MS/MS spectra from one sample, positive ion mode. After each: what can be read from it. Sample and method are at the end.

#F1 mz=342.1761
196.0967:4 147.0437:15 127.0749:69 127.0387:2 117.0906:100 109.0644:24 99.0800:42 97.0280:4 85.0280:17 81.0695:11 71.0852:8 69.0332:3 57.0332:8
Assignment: Likely formula C13H24O9 ([M+NH4]+, ion C13H28NO9+). Class: Fatty Acyls.
Assigned peaks: 147.0437 = C9H7O2+ | 127.0749 = C7H11O2+ | 117.0906 = C6H13O2+ | 109.0644 = C7H9O+ | 99.0800 = C6H11O+ | 97.0280 = C5H5O2+ | 85.0280 = C4H5O2+ | 81.0695 = C6H9+ | 71.0852 = C5H11+ | 57.0332 = C3H5O+

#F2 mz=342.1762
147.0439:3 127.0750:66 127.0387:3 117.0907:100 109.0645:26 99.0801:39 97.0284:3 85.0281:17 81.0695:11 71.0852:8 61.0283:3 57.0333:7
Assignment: Likely formula C13H24O9 ([M+NH4]+, ion C13H28NO9+). Class: Fatty Acyls.
Assigned peaks: 127.0750 = C7H11O2+ | 117.0907 = C6H13O2+ | 109.0645 = C7H9O+ | 99.0801 = C6H11O+ | 85.0281 = C4H5O2+ | 81.0695 = C6H9+ | 71.0852 = C5H11+ | 57.0333 = C3H5O+

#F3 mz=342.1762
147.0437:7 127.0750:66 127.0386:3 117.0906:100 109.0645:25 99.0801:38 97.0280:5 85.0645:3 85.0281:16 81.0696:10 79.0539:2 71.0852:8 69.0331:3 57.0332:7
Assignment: Likely formula C13H24O9 ([M+NH4]+, ion C13H28NO9+). Class: Fatty Acyls.
Assigned peaks: 147.0437 = C9H7O2+ | 127.0750 = C7H11O2+ | 117.0906 = C6H13O2+ | 109.0645 = C7H9O+ | 99.0801 = C6H11O+ | 97.0280 = C5H5O2+ | 85.0281 = C4H5O2+ | 81.0696 = C6H9+ | 71.0852 = C5H11+ | 57.0332 = C3H5O+

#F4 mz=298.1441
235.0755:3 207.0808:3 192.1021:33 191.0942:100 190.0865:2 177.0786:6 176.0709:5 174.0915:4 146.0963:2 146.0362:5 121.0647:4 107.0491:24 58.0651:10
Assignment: Composition C18H20NO3+; not identified further.
Assigned peaks: 192.1021 = C11H14NO2+ | 191.0942 = C11H13NO2+• | 176.0709 = C10H10NO2+ | 121.0647 = C8H9O+ | 107.0491 = C7H7O+ | 58.0651 = C3H8N+

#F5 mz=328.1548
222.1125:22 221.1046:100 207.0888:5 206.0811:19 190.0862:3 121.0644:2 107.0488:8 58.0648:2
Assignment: Composition C19H22NO4+; not identified further.
Assigned peaks: 222.1125 = C12H16NO3+ | 221.1046 = C12H15NO3+• | 206.0811 = C11H12NO3+ | 107.0488 = C7H7O+

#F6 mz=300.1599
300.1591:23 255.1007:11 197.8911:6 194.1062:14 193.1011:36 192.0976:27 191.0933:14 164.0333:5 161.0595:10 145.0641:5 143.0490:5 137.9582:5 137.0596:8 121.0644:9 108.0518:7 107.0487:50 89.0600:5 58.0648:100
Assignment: Composition C18H22NO3+; not identified further.
Assigned peaks: 300.1591 = C18H22NO3+ precursor | 255.1007 = C16H15O3+ loss of C2H7N | 193.1011 = C15H13+ | 191.0933 = C11H13NO2+• | 164.0333 = C8H6NO3+ | 161.0595 = C10H9O2+ | 145.0641 = C10H9O+ | 143.0490 = C10H7O+ | 137.0596 = C8H9O2+ | 121.0644 = C8H9O+ | 107.0487 = C7H7O+ | 58.0648 = C3H8N+

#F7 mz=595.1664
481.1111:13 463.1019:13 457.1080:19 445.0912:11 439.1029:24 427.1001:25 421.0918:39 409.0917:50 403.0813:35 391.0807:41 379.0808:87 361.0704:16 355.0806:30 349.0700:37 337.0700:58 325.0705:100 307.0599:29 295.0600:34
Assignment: Level 2: Vicenin 2 | C27H30O15 | [M+H]+ | O=c1cc(-c2ccc(O)cc2)oc2c(C3OC(CO)C(O)C(O)C3O)c(O)c(C3OC(CO)C(O)C(O)C3O)c(O)c12. (Phenylpropanoids and polyketides / Flavonoids).
Assigned peaks: 481.1111 = C25H21O10+ | 463.1019 = C25H19O9+ | 445.0912 = C25H17O8+ | 427.1001 = C22H19O9+ | 355.0806 = C19H15O7+ | 337.0700 = C19H13O6+ | 325.0705 = C18H13O6+ | 307.0599 = C18H11O5+ | 295.0600 = C17H11O5+

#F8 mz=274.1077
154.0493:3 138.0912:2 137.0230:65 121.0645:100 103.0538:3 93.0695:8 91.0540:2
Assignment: Composition C15H16NO4+; not identified further.
Assigned peaks: 137.0230 = C7H5O3+ | 121.0645 = C8H9O+ | 93.0695 = C7H9+

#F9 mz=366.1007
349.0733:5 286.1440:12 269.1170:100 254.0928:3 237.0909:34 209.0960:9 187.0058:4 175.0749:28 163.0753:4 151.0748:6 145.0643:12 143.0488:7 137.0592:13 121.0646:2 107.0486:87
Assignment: Likely formula C17H19NO6S ([M+H]+, ion C17H20NO6S+). Class: Isoquinolines and derivatives.
Possible structures for C17H19NO6S [M+H]+ (probability): COc1cc2c(cc1O)C(Cc1ccc(OS(=O)(=O)O)cc1)NCC2 (in silico): 0.13 | COc1cc2c(cc1O)CCNC2Cc1ccc(OS(=O)(=O)O)cc1 (in silico): 0.04 | not listed: 0.83
Assigned peaks: 349.0733 = C17H17O6S+ loss of NH3 | 286.1440 = C17H20NO3+ loss of SO3 | 269.1170 = C17H17O3+ loss of H3NO3S | 237.0909 = C16H13O2+ | 209.0960 = C15H13O+ | 187.0058 = C7H7O4S+ | 175.0749 = C11H11O2+ | 151.0748 = C9H11O2+ | 145.0643 = C10H9O+ | 143.0488 = C10H7O+ | 137.0592 = C8H9O2+ | 107.0486 = C7H7O+

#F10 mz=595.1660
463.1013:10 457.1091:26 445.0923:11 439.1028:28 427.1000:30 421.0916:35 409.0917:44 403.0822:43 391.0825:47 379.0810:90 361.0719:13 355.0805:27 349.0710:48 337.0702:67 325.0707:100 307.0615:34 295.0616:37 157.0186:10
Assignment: Putatively Vicenin 2 (C27H30O15, [M+H]+): O=c1cc(-c2ccc(O)cc2)oc2c(C3OC(CO)C(O)C(O)C3O)c(O)c(C3OC(CO)C(O)C(O)C3O)c(O)c12. (Phenylpropanoids and polyketides > Flavonoids). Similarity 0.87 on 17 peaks.
Assigned peaks: 463.1013 = C25H19O9+ | 445.0923 = C25H17O8+ | 355.0805 = C19H15O7+ | 337.0702 = C19H13O6+ | 325.0707 = C18H13O6+

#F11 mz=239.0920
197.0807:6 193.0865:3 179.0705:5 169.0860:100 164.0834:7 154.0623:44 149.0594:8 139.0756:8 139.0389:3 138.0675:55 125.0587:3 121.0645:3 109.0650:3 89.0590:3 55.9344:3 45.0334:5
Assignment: Likely formula C12H14O5 ([M+H]+, ion C12H15O5+).
Assigned peaks: 197.0807 = C10H13O4+ loss of C2H2O | 179.0705 = C10H11O3+ loss of C2H4O2 | 169.0860 = C9H13O3+ loss of C3H2O2 | 154.0623 = C8H10O3+• | 149.0594 = C9H9O2+ loss of C3H6O3 | 139.0756 = C8H11O2+ | 138.0675 = C8H10O2+• | 45.0334 = C2H5O+

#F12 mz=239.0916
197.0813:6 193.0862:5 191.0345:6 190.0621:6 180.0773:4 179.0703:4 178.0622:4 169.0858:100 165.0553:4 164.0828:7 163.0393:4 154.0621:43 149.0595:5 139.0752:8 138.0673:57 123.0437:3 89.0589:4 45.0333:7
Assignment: Likely formula C12H14O5 ([M+H]+, ion C12H15O5+).
Assigned peaks: 197.0813 = C10H13O4+ loss of C2H2O | 193.0862 = C11H13O3+ loss of CH2O2 | 191.0345 = C10H7O4+ loss of C2H8O | 169.0858 = C9H13O3+ loss of C3H2O2 | 163.0393 = C9H7O3+ loss of C3H8O2 | 154.0621 = C8H10O3+• | 149.0595 = C9H9O2+ loss of C3H6O3 | 139.0752 = C8H11O2+ | 138.0673 = C8H10O2+• | 45.0333 = C2H5O+

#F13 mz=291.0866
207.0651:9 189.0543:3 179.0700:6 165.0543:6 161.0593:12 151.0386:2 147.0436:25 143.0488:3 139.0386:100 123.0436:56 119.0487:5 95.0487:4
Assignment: C15H14O6, seen as [M+H]+. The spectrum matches epicatechin, Oc1cc(O)c2c(c1)OC(c1ccc(O)c(O)c1)C(O)C2 (MSI level 2). The isomer 3`,4,4`,5,7-Pentahydroxyflavan (Oc1cc(O)c2c(c1)OC(c1ccc(O)c(O)c1)CC2O) fits about as well. Compound class: Flavonoids.
Assigned peaks: 207.0651 = C11H11O4+ loss of C4H4O2 | 189.0543 = C11H9O3+ | 179.0700 = C10H11O3+ | 165.0543 = C9H9O3+ | 161.0593 = C10H9O2+ | 151.0386 = C8H7O3+ | 147.0436 = C9H7O2+ | 143.0488 = C10H7O+ | 139.0386 = C7H7O3+ | 123.0436 = C7H7O2+ | 119.0487 = C8H7O+ | 95.0487 = C6H7O+

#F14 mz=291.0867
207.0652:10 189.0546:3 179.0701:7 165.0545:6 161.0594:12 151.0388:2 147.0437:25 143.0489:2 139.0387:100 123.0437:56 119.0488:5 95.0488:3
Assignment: Level 2: epicatechin | C15H14O6 | [M+H]+ | c1(C2Oc3cc(O)cc(O)c3CC2O)ccc(O)c(O)c1 Ambiguous: 3`,4,4`,5,7-Pentahydroxyflavan (Oc1cc(O)c2c(c1)OC(c1ccc(O)c(O)c1)CC2O) fits too. Compound class: Flavonoids.
Assigned peaks: 207.0652 = C11H11O4+ loss of C4H4O2 | 189.0546 = C11H9O3+ | 179.0701 = C10H11O3+ | 165.0545 = C9H9O3+ | 161.0594 = C10H9O2+ | 151.0388 = C8H7O3+ | 147.0437 = C9H7O2+ | 143.0489 = C10H7O+ | 139.0387 = C7H7O3+ | 123.0437 = C7H7O2+ | 119.0488 = C8H7O+ | 95.0488 = C6H7O+

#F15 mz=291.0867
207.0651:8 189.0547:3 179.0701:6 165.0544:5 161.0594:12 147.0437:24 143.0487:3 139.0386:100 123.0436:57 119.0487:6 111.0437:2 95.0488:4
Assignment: Putatively epicatechin (C15H14O6, [M+H]+): Oc1cc(O)c2c(c1)OC(c1ccc(O)c(O)c1)C(O)C2 The isomer 3`,4,4`,5,7-Pentahydroxyflavan (Oc1cc(O)c2c(c1)OC(c1ccc(O)c(O)c1)CC2O) fits about as well. Belongs to Flavonoids.
Assigned peaks: 207.0651 = C11H11O4+ loss of C4H4O2 | 189.0547 = C11H9O3+ | 179.0701 = C10H11O3+ | 165.0544 = C9H9O3+ | 161.0594 = C10H9O2+ | 147.0437 = C9H7O2+ | 143.0487 = C10H7O+ | 139.0386 = C7H7O3+ | 123.0436 = C7H7O2+ | 119.0487 = C8H7O+ | 111.0437 = C6H7O2+ | 95.0488 = C6H7O+

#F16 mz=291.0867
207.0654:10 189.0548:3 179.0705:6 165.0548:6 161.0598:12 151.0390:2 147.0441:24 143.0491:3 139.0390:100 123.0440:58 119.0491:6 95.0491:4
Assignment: Putatively epicatechin (C15H14O6, [M+H]+): Oc1cc(O)c2c(c1)OC(c1ccc(O)c(O)c1)C(O)C2 The isomer 3`,4,4`,5,7-Pentahydroxyflavan (Oc1cc(O)c2c(c1)OC(c1ccc(O)c(O)c1)CC2O) fits about as well. (Phenylpropanoids and polyketides / Flavonoids).
Assigned peaks: 207.0654 = C11H11O4+ loss of C4H4O2 | 189.0548 = C11H9O3+ | 179.0705 = C10H11O3+ | 165.0548 = C9H9O3+ | 161.0598 = C10H9O2+ | 151.0390 = C8H7O3+ | 147.0441 = C9H7O2+ | 143.0491 = C10H7O+ | 139.0390 = C7H7O3+ | 123.0440 = C7H7O2+ | 119.0491 = C8H7O+ | 95.0491 = C6H7O+

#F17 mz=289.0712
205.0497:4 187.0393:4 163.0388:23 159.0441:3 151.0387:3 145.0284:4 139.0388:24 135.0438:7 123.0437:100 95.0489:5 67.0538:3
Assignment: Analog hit: 3`,4,4`,5,7-Pentahydroxyflavan | Oc1cc(O)c2c(c1)OC(c1ccc(O)c(O)c1)CC2O | [M+H]+ | delta -2.0157 | -H2. So [M+H]+ of C15H12O6. Reads as two fewer hydrogens (one more ring or double bond). The scaffold is a hypothesis.
Assigned peaks: 205.0497 = C11H9O4+ loss of C4H4O2 | 187.0393 = C11H7O3+ | 163.0388 = C9H7O3+ | 159.0441 = C10H7O2+ | 151.0387 = C8H7O3+ | 145.0284 = C9H5O2+ | 139.0388 = C7H7O3+ | 135.0438 = C8H7O2+ | 123.0437 = C7H7O2+ | 95.0489 = C6H7O+ | 67.0538 = C5H7+

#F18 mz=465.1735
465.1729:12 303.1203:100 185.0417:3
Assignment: Likely formula C21H30O10 ([M+Na]+, ion C21H30NaO10+).
Assigned peaks: 465.1729 = C21H30NaO10+ precursor | 303.1203 = C15H20NaO5+

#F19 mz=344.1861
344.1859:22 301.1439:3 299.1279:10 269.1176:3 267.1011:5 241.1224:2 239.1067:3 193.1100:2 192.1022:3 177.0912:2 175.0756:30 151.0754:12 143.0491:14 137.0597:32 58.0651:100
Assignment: [M]+ of C20H26NO4: Tembetarine, COc1ccc(CC2c3cc(O)c(OC)cc3CC[N+]2(C)C)cc1O, or an isomer much like it. Class: Isoquinolines and derivatives.
Possible structures for C20H26NO4 [M]+ (probability): Tembetarine, COc1ccc(CC2c3cc(O)c(OC)cc3CC[N+]2(C)C)cc1O: 0.09 | COc1cc(CC2c3cc(O)c(OC)cc3CC[N+]2(C)C)ccc1O: 0.09 | COc1ccc(CC2c3cc(OC)c(O)cc3CC[N+]2(C)C)cc1O: 0.03 | not listed: 0.79
Assigned peaks: 344.1859 = C20H26NO4+ precursor | 299.1279 = C18H19O4+ loss of C2H7N | 267.1011 = C17H15O3+ loss of C3H11NO | 175.0756 = C11H11O2+ | 151.0754 = C9H11O2+ | 143.0491 = C10H7O+ | 137.0597 = C8H9O2+ | 58.0651 = C3H8N+

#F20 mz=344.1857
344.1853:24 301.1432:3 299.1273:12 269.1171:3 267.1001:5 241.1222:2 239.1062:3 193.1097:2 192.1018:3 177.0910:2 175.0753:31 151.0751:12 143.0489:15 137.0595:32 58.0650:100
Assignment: [M]+ of C20H26NO4: Tembetarine, COc1ccc(CC2c3cc(O)c(OC)cc3CC[N+]2(C)C)cc1O, or an isomer much like it. Class: Isoquinolines and derivatives.
Possible structures for C20H26NO4 [M]+ (probability): Tembetarine, COc1ccc(CC2c3cc(O)c(OC)cc3CC[N+]2(C)C)cc1O: 0.09 | COc1cc(CC2c3cc(O)c(OC)cc3CC[N+]2(C)C)ccc1O: 0.09 | COc1ccc(CC2c3cc(OC)c(O)cc3CC[N+]2(C)C)cc1O: 0.03 | not listed: 0.79
Assigned peaks: 344.1853 = C20H26NO4+ precursor | 299.1273 = C18H19O4+ loss of C2H7N | 267.1001 = C17H15O3+ loss of C3H11NO | 175.0753 = C11H11O2+ | 151.0751 = C9H11O2+ | 143.0489 = C10H7O+ | 137.0595 = C8H9O2+ | 58.0650 = C3H8N+

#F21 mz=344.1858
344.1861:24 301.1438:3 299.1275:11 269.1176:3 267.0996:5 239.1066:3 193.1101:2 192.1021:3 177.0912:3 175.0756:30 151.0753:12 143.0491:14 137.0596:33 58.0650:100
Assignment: [M]+ of C20H26NO4: Tembetarine, COc1ccc(CC2c3cc(O)c(OC)cc3CC[N+]2(C)C)cc1O, or an isomer much like it. Class: Isoquinolines and derivatives.
Possible structures for C20H26NO4 [M]+ (probability): Tembetarine, COc1ccc(CC2c3cc(O)c(OC)cc3CC[N+]2(C)C)cc1O: 0.09 | COc1cc(CC2c3cc(O)c(OC)cc3CC[N+]2(C)C)ccc1O: 0.09 | COc1ccc(CC2c3cc(OC)c(O)cc3CC[N+]2(C)C)cc1O: 0.03 | not listed: 0.79
Assigned peaks: 344.1861 = C20H26NO4+ precursor | 299.1275 = C18H19O4+ loss of C2H7N | 175.0756 = C11H11O2+ | 151.0753 = C9H11O2+ | 143.0491 = C10H7O+ | 137.0596 = C8H9O2+ | 58.0650 = C3H8N+

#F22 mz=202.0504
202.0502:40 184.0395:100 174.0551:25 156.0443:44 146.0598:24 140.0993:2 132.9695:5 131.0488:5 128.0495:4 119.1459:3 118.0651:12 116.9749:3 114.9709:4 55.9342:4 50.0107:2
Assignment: Likely formula C11H7NO3 ([M+H]+, ion C11H8NO3+).
Assigned peaks: 202.0502 = C11H8NO3+ precursor | 184.0395 = C11H6NO2+ loss of H2O | 174.0551 = C10H8NO2+ loss of CO | 156.0443 = C10H6NO+ loss of CH2O2 | 146.0598 = C9H8NO+ loss of C2O2 | 131.0488 = C9H7O+ loss of C2HNO2 | 118.0651 = C8H8N+ loss of C3O3

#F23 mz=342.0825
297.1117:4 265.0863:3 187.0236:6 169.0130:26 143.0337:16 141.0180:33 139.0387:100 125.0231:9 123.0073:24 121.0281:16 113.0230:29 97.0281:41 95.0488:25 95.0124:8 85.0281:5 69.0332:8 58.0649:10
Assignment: Composition C14H16NO9+; not identified further.
Assigned peaks: 187.0236 = C7H7O6+ | 169.0130 = C7H5O5+ | 143.0337 = C6H7O4+ | 141.0180 = C6H5O4+ | 139.0387 = C7H7O3+ | 125.0231 = C6H5O3+ | 121.0281 = C7H5O2+ | 113.0230 = C5H5O3+ | 97.0281 = C5H5O2+ | 95.0488 = C6H7O+ | 95.0124 = C5H3O2+ | 85.0281 = C4H5O2+ | 69.0332 = C4H5O+

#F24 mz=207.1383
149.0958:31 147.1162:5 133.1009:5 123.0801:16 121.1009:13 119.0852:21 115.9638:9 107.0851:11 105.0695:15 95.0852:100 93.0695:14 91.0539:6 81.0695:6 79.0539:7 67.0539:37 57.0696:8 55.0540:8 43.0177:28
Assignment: Composition C13H19O2+; not identified further.
Possible structures for C13H18O2 [M+H]+ (probability): 4-Oxo-b-ionone, CC(=O)C=CC1=C(C)C(=O)CCC1(C)C: 0.08 | 3,5,5-trimethyl-4-[(E)-3-oxobut-1-enyl]cyclohex-2-en-1-one, CC(=O)C=CC1C(C)=CC(=O)CC1(C)C: 0.05 | not listed: 0.87
Assigned peaks: 149.0958 = C10H13O+ loss of C3H6O | 147.1162 = C11H15+ loss of C2H4O2 | 133.1009 = C10H13+ loss of C3H6O2 | 123.0801 = C8H11O+ loss of C5H8O | 121.1009 = C9H13+ loss of C4H6O2 | 119.0852 = C9H11+ loss of C4H8O2 | 107.0851 = C8H11+ | 105.0695 = C8H9+ | 95.0852 = C7H11+ | 93.0695 = C7H9+ | 91.0539 = C7H7+ | 81.0695 = C6H9+ | 79.0539 = C6H7+ | 67.0539 = C5H7+ | 57.0696 = C4H9+ | 55.0540 = C4H7+ | 43.0177 = C2H3O+

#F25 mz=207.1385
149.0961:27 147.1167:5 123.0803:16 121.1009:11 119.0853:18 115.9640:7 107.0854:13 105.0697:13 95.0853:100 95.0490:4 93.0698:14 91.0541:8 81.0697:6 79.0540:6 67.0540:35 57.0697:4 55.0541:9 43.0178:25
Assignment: Composition C13H19O2+; not identified further.
Assigned peaks: 149.0961 = C10H13O+ loss of C3H6O | 147.1167 = C11H15+ loss of C2H4O2 | 123.0803 = C8H11O+ loss of C5H8O | 121.1009 = C9H13+ loss of C4H6O2 | 119.0853 = C9H11+ loss of C4H8O2 | 107.0854 = C8H11+ | 105.0697 = C8H9+ | 95.0853 = C7H11+ | 93.0698 = C7H9+ | 91.0541 = C7H7+ | 81.0697 = C6H9+ | 79.0540 = C6H7+ | 67.0540 = C5H7+ | 55.0541 = C4H7+ | 43.0178 = C2H3O+

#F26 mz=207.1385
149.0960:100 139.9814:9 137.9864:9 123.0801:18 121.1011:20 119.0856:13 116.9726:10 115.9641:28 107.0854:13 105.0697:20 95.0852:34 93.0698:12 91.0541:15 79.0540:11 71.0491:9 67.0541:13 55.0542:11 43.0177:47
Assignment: Composition C13H19O2+; not identified further. Class: Prenol lipids.
Possible structures for C13H18O2 [M+H]+ (probability): CC1=CCC2(O1)C(C)=CC(=O)CC2(C)C: 0.25 | 3,5,5-trimethyl-4-[(E)-3-oxobut-1-enyl]cyclohex-2-en-1-one, CC(=O)C=CC1C(C)=CC(=O)CC1(C)C: 0.08 | 4-Oxo-b-ionone, CC(=O)C=CC1=C(C)C(=O)CCC1(C)C: 0.05 | not listed: 0.62
Assigned peaks: 149.0960 = C10H13O+ loss of C3H6O | 123.0801 = C8H11O+ loss of C5H8O | 121.1011 = C9H13+ loss of C4H6O2 | 119.0856 = C9H11+ loss of C4H8O2 | 107.0854 = C8H11+ | 105.0697 = C8H9+ | 95.0852 = C7H11+ | 93.0698 = C7H9+ | 91.0541 = C7H7+ | 79.0540 = C6H7+ | 71.0491 = C4H7O+ | 67.0541 = C5H7+ | 55.0542 = C4H7+ | 43.0177 = C2H3O+

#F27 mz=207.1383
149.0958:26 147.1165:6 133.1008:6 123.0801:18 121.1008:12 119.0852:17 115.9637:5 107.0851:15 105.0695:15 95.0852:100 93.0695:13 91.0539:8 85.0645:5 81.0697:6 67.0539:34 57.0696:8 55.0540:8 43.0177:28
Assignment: Composition C13H19O2+; not identified further.
Possible structures for C13H18O2 [M+H]+ (probability): 4-Oxo-b-ionone, CC(=O)C=CC1=C(C)C(=O)CCC1(C)C: 0.08 | 3,5,5-trimethyl-4-[(E)-3-oxobut-1-enyl]cyclohex-2-en-1-one, CC(=O)C=CC1C(C)=CC(=O)CC1(C)C: 0.05 | not listed: 0.87
Assigned peaks: 149.0958 = C10H13O+ loss of C3H6O | 147.1165 = C11H15+ loss of C2H4O2 | 133.1008 = C10H13+ loss of C3H6O2 | 123.0801 = C8H11O+ loss of C5H8O | 121.1008 = C9H13+ loss of C4H6O2 | 119.0852 = C9H11+ loss of C4H8O2 | 107.0851 = C8H11+ | 105.0695 = C8H9+ | 95.0852 = C7H11+ | 93.0695 = C7H9+ | 91.0539 = C7H7+ | 85.0645 = C5H9O+ | 81.0697 = C6H9+ | 67.0539 = C5H7+ | 57.0696 = C4H9+ | 55.0540 = C4H7+ | 43.0177 = C2H3O+

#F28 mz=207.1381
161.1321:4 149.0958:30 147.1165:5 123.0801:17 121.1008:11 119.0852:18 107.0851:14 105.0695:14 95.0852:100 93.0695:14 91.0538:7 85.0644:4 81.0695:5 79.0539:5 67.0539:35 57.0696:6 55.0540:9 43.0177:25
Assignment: Composition C13H19O2+; not identified further.
Possible structures for C13H18O2 [M+H]+ (probability): 4-Oxo-b-ionone, CC(=O)C=CC1=C(C)C(=O)CCC1(C)C: 0.08 | 3,5,5-trimethyl-4-[(E)-3-oxobut-1-enyl]cyclohex-2-en-1-one, CC(=O)C=CC1C(C)=CC(=O)CC1(C)C: 0.05 | not listed: 0.87
Assigned peaks: 161.1321 = C12H17+ loss of CH2O2 | 149.0958 = C10H13O+ loss of C3H6O | 147.1165 = C11H15+ loss of C2H4O2 | 123.0801 = C8H11O+ loss of C5H8O | 121.1008 = C9H13+ loss of C4H6O2 | 119.0852 = C9H11+ loss of C4H8O2 | 107.0851 = C8H11+ | 105.0695 = C8H9+ | 95.0852 = C7H11+ | 93.0695 = C7H9+ | 91.0538 = C7H7+ | 81.0695 = C6H9+ | 79.0539 = C6H7+ | 67.0539 = C5H7+ | 57.0696 = C4H9+ | 55.0540 = C4H7+ | 43.0177 = C2H3O+

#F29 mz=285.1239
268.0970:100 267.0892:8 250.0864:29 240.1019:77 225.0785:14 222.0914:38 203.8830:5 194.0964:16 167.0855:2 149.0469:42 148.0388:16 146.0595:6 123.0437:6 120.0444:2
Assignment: Best ion formula, uncertain: C16H17N2O3+.
Assigned peaks: 268.0970 = C16H14NO3+ loss of NH3 | 250.0864 = C16H12NO2+ loss of H2O + NH3 | 240.1019 = C15H14NO2+ loss of CH3NO | 225.0785 = C14H11NO2+• | 222.0914 = C15H12NO+ loss of CH5NO2 | 194.0964 = C14H12N+ loss of C2H5NO3 | 149.0469 = C8H7NO2+• | 148.0388 = C8H6NO2+ | 146.0595 = C9H8NO+ | 123.0437 = C7H7O2+
